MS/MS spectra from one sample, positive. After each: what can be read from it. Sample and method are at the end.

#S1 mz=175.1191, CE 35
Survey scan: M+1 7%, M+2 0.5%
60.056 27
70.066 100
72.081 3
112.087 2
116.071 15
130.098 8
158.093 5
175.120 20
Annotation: Level 2: Arginine | C6H14N4O2 | [M+H]+ | C(=N)(N)NCCCC(N)C(=O)O. Compound class: Carboxylic acids and derivatives. Observed at 8.6 min.
Peaks: 70.066 = C4H8N+; 72.081 = C4H10N+; 112.087 = C5H10N3+ loss of CH5NO2; 116.071 = C5H10NO2+ loss of CH5N3; 130.098 = C5H12N3O+ loss of CH3NO; 158.093 = C6H12N3O2+ loss of NH3; 175.120 = C6H15N4O2+ (precursor)

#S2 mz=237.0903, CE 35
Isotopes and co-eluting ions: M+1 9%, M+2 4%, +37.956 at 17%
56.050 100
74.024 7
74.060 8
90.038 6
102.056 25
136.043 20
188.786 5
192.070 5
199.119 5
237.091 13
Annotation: C8H17N2O4S+; most likely C8H16N2O4S as [M+H]+. No structure assigned. Likely class: Carboxylic acids and derivatives. (p = 0.95). Observed at 6.9 min.
Structure candidates for C8H16N2O4S [M+H]+, most likely first: homolanthionine, NC(CCSCCC(N)C(=O)O)C(=O)O 0.46; not listed 0.54
Peaks: 56.050 = C3H6N+; 74.024 = C2H4NO2+; 74.060 = C3H8NO+; 90.038 = C3H8NS+; 102.056 = C4H8NO2+; 136.043 = C4H10NO2S+; 192.070 = C7H14NO3S+ loss of CH3NO; 237.091 = C8H17N2O4S+ (precursor)

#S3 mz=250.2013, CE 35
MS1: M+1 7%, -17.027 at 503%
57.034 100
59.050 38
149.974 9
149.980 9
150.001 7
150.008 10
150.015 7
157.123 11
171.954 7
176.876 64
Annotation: The ion is C12H28NO4+. Another ion of the same compound would help confirm this. (p = 0.93). Observed at 7.0 min.
Peaks: 57.034 = C3H5O+; 59.050 = C3H7O+; 157.123 = C9H17O2+ loss of C3H11NO2

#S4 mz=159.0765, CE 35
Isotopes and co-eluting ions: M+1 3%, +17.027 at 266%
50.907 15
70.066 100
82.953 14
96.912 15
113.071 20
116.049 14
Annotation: The ion is C6H11N2O3+. (p = 0.97). Observed at 6.4 min.
Peaks: 70.066 = C4H8N+ loss of C2H3NO3; 113.071 = C5H9N2O+ loss of CH2O2

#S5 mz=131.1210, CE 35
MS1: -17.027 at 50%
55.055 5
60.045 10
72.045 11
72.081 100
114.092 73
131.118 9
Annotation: C6H15N2O+; most likely C6H14N2O as [M+H]+. No structure assigned. Likely class: Carboximidic acids and derivatives. (p = 0.92). Observed at 6.8 min.
Structure candidates for C6H14N2O [M+H]+, most likely first: N-(1-amino-2-methylpropyl)acetamide, CC(=O)NC(N)C(C)C 0.08; 1-(4-aminobutylamino)ethenol, C=C(O)NCCCCN 0.06; N-(1-aminobutan-2-yl)acetamide, CCC(CN)NC(C)=O 0.05; N-(2-aminobutyl)acetamide, CCC(N)CNC(C)=O 0.04; not listed 0.77
Peaks: 55.055 = C4H7+ loss of C2H8N2O; 60.045 = C2H6NO+ loss of C4H9N; 72.045 = C3H6NO+ loss of C3H9N; 72.081 = C4H10N+ loss of C2H5NO; 114.092 = C6H12NO+ loss of NH3; 131.118 = C6H15N2O+ (precursor)

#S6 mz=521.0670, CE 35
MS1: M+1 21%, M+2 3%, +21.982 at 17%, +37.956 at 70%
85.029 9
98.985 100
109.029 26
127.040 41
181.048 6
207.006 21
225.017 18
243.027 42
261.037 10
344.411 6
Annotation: The ion is C12H27O18P2+. Likely class: Organooxygen compounds. (p = 0.99). Observed at 6.4 min.
Peaks: 85.029 = C4H5O2+; 98.985 = H4O4P+; 109.029 = C6H5O2+; 127.040 = C6H7O3+; 207.006 = C6H8O6P+; 225.017 = C6H10O7P+; 243.027 = C6H12O8P+; 261.037 = C6H14O9P+

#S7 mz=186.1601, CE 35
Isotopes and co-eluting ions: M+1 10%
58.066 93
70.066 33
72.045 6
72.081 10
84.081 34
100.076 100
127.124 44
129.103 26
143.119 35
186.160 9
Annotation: C9H20N3O+; most likely C9H19N3O as [M+H]+. No structure assigned. (p = 0.77). Observed at 6.6 min.
Peaks: 58.066 = C3H8N+; 70.066 = C4H8N+; 72.045 = C3H6NO+; 72.081 = C4H10N+; 84.081 = C5H10N+; 100.076 = C5H10NO+ loss of C4H10N2; 127.124 = C7H15N2+ loss of C2H5NO; 129.103 = C6H13N2O+ loss of C3H7N; 143.119 = C7H15N2O+ loss of C2H5N; 186.160 = C9H20N3O+ (precursor)

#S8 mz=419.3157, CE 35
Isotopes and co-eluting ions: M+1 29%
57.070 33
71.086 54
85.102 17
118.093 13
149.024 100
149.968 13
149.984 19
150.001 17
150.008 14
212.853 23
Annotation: C26H43O4+; most likely C26H42O4 as [M+H]+. No structure assigned. Likely class: Benzene and substituted derivatives. (p = 0.91). Observed at 6.7 min.
Structure candidates for C26H42O4 [M+H]+, most likely first: Maxacalcitol, C=C1C(=CC=C2CCCC3(C)C2CCC3C(C)OCCC(C)(C)O)CC(O)CC1O 0.43; Diisononyl phthalate, CC(C)CCCCCCOC(=O)c1ccccc1C(=O)OCCCCCCC(C)C 0.09; Octyl decyl phthalate, CCCCCCCCCCOC(=O)c1ccccc1C(=O)OCCCCCCCC 0.07; Dinonyl phthalate, CCCCCCCCCOC(=O)c1ccccc1C(=O)OCCCCCCCCC 0.04; not listed 0.37
Peaks: 57.070 = C4H9+; 71.086 = C5H11+; 85.102 = C6H13+; 149.024 = C8H5O3+

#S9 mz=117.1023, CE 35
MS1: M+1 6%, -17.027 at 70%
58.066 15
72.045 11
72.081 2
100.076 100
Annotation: C5H13N2O+; most likely C5H12N2O as [M+H]+. No structure assigned. Likely class: Carboxylic acids and derivatives. (p = 0.98). Observed at 6.8 min.
Structure candidates for C5H12N2O [M+H]+, most likely first: N-monoacetylalkane-alpha,omega-diamine, CC(=O)NCCCN 0.36; N-(3-aminopropyl)-N-methylformamide, CN(C=O)CCCN 0.07; not listed 0.57
Peaks: 58.066 = C3H8N+ loss of C2H5NO; 72.045 = C3H6NO+ loss of C2H7N; 100.076 = C5H10NO+ loss of NH3

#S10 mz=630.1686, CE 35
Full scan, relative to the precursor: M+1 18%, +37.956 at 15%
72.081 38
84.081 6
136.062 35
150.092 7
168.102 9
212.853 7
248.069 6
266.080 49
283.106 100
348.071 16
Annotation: C19H34N7O13P2+; most likely C19H33N7O13P2 as [M+H]+. No structure assigned. Likely class: Purine nucleotides. (p = 0.91). Observed at 6.8 min.
Structure candidates for C19H33N7O13P2 [M+H]+, most likely first: NCCCCNC1OC(COP(=O)(O)OP(=O)(O)OCC2OC(n3cnc4c(N)ncnc43)C(O)C2O)C(O)C1O (in silico) 0.14; NCCCCNCC(=O)C(O)C(O)COP(=O)(O)OP(=O)(O)OCC1OC(n2cnc3c(N)ncnc32)C(O)C1O (in silico) 0.03; not listed 0.83
Peaks: 72.081 = C4H10N+; 84.081 = C5H10N+; 136.062 = C5H6N5+; 150.092 = C9H12NO+

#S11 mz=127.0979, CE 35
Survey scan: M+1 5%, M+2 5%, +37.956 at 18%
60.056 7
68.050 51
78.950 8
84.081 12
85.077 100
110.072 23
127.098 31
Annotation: C5H11N4+; most likely C5H10N4 as [M+H]+. No structure assigned. (p = 0.86). Observed at 8.6 min.
Structure candidates for C5H10N4 [M+H]+, most likely first: 2-(3-cyanopropyl)guanidine, N#CCCCN=C(N)N 0.32; 5-methyl-4,5-dihydropyrimidine-2,6-diamine, CC1CN=C(N)N=C1N 0.05; 5,5-dimethyl-2H-1,2,4-triazin-3-amine, CC1(C)C=NNC(N)=N1 0.04; N=C(N)N1CCCC1=N (in silico) 0.03; not listed 0.56
Peaks: 68.050 = C4H6N+ loss of CH5N3; 85.077 = C4H9N2+ loss of CH2N2; 110.072 = C5H8N3+ loss of NH3; 127.098 = C5H11N4+ (precursor)

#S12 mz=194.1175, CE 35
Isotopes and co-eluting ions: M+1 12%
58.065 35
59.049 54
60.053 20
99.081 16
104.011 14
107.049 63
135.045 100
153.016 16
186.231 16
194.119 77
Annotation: The ion is C11H16NO2+. (p = 1.00). Observed at 8.5 min.
Structure candidates for C11H16NO2 [M]+, most likely first: (4-carboxyphenyl)methyl-trimethylazanium, C[N+](C)(C)Cc1ccc(C(=O)O)cc1 0.33; not listed 0.67
Peaks: 58.065 = C3H8N+; 59.049 = C3H7O+; 99.081 = C6H11O+ loss of C5H5NO; 107.049 = C7H7O+ loss of C4H9NO; 135.045 = C8H7O2+ loss of C3H9N; 194.119 = C11H16NO2+ (precursor)

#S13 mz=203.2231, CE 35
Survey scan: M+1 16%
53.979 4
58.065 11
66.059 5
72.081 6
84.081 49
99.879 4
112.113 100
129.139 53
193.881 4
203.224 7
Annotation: Level 2: Spermine | C10H26N4 | [M+H]+ | N(CCCN)CCCCNCCCN. (Organonitrogen compounds). Observed at 6.7 min.
Peaks: 58.065 = C3H8N+; 72.081 = C4H10N+; 84.081 = C5H10N+; 129.139 = C7H17N2+ loss of C3H10N2; 203.224 = C10H27N4+ (precursor)

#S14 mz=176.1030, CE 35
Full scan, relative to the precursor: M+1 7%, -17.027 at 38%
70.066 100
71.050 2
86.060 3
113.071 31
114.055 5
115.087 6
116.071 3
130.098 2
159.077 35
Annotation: Citrulline, C6H13N3O3, [M+H]+, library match (level 2). SMILES NC(=O)NCCCC(N)C(=O)O. Class: Organic acids and derivatives / Carboxylic acids and derivatives. Observed at 6.4 min.
Peaks: 70.066 = C4H8N+; 86.060 = C4H8NO+ loss of C2H6N2O2; 113.071 = C5H9N2O+ loss of CH5NO2; 114.055 = C5H8NO2+ loss of CH6N2O; 115.087 = C5H11N2O+ loss of CH3NO2; 116.071 = C5H10NO2+ loss of CH4N2O; 159.077 = C6H11N2O3+ loss of NH3

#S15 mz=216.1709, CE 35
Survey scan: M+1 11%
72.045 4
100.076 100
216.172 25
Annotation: The ion is C10H22N3O2+. (p = 1.00). Observed at 6.5 min.
Peaks: 100.076 = C5H10NO+; 216.172 = C10H22N3O2+ (precursor)

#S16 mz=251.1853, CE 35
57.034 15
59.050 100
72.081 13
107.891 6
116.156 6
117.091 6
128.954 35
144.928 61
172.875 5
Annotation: C12H27O5+; most likely C12H26O5 as [M+H]+. No structure assigned. Likely class: Organooxygen compounds. (p = 0.96). Observed at 7.6 min.
Structure candidates for C12H26O5 [M+H]+, most likely first: Tetrapropylene glycol, CC(O)COC(C)COC(C)COC(C)CO 0.45; CC(O)COC(C)COCC(C)OCC(C)O 0.07; 3-[3-[3-(3-hydroxypropoxy)propoxy]propoxy]propan-1-ol, OCCCOCCCOCCCOCCCO 0.06; not listed 0.42
Peaks: 57.034 = C3H5O+; 59.050 = C3H7O+; 117.091 = C6H13O2+

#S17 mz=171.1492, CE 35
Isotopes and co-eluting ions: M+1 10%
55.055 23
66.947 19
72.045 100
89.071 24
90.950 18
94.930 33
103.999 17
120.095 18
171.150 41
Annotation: C9H19N2O+; most likely C9H18N2O as [M+H]+. No structure assigned. (p = 0.95). Observed at 7.0 min.
Structure candidates for C9H18N2O [M+H]+, most likely first: 3-Cyclohexyl-1,1-dimethylurea, CN(C)C(=O)NC1CCCCC1 0.22; N,N,4,4,6-pentamethyl-5,6-dihydro-1,3-oxazin-2-amine, CC1CC(C)(C)N=C(N(C)C)O1 0.04; not listed 0.74
Peaks: 55.055 = C4H7+; 72.045 = C3H6NO+ loss of C6H13N; 89.071 = C3H9N2O+ loss of C6H10; 120.095 = C9H12+•; 171.150 = C9H19N2O+ (precursor)

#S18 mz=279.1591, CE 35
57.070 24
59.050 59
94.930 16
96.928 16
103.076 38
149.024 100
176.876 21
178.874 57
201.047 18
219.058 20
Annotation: The ion is C16H23O4+. Likely class: Benzene and substituted derivatives. (p = 0.94). Observed at 7.1 min.
Structure candidates for C16H22O4 [M+H]+, most likely first: Dibutyl phthalate, CCCCOC(=O)c1ccccc1C(=O)OCCCC 0.15; Octyl hydrogen phthalate, CCCCCCCCOC(=O)c1ccccc1C(=O)O 0.05; Diisobutyl phthalate, CC(C)COC(=O)c1ccccc1C(=O)OCC(C)C 0.04; not listed 0.76
Peaks: 57.070 = C4H9+; 59.050 = C3H7O+; 103.076 = C5H11O2+; 149.024 = C8H5O3+

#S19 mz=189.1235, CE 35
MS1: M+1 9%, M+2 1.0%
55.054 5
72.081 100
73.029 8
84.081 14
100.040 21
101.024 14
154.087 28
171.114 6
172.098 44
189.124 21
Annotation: [M+H]+ of C8H16N2O3; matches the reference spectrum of NCCCCNC(=O)CCC(=O)O. Observed at 6.4 min.
Peaks: 55.054 = C4H7+; 72.081 = C4H10N+; 73.029 = C3H5O2+; 100.040 = C4H6NO2+ loss of C4H11NO; 101.024 = C4H5O3+ loss of C4H12N2; 154.087 = C8H12NO2+ loss of H2O + NH3; 172.098 = C8H14NO3+ loss of NH3; 189.124 = C8H17N2O3+ (precursor)

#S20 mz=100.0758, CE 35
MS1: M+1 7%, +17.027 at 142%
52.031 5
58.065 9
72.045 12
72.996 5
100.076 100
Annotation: The ion is C5H10NO+. May be an in-source fragment. (p = 0.99). Observed at 6.8 min.
Peaks: 58.065 = C3H8N+ loss of C2H2O; 72.045 = C3H6NO+ loss of C2H4; 100.076 = C5H10NO+ (precursor)

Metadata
Species: Vibrio cholerae
Acquired on: Thermo Fusion Orbitrap
Study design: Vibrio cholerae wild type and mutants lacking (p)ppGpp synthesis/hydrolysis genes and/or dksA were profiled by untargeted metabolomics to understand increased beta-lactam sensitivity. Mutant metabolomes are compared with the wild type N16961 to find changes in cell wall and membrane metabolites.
Strain: N16961 background
Method: hilic pos
Material: bacterial cells
Sample: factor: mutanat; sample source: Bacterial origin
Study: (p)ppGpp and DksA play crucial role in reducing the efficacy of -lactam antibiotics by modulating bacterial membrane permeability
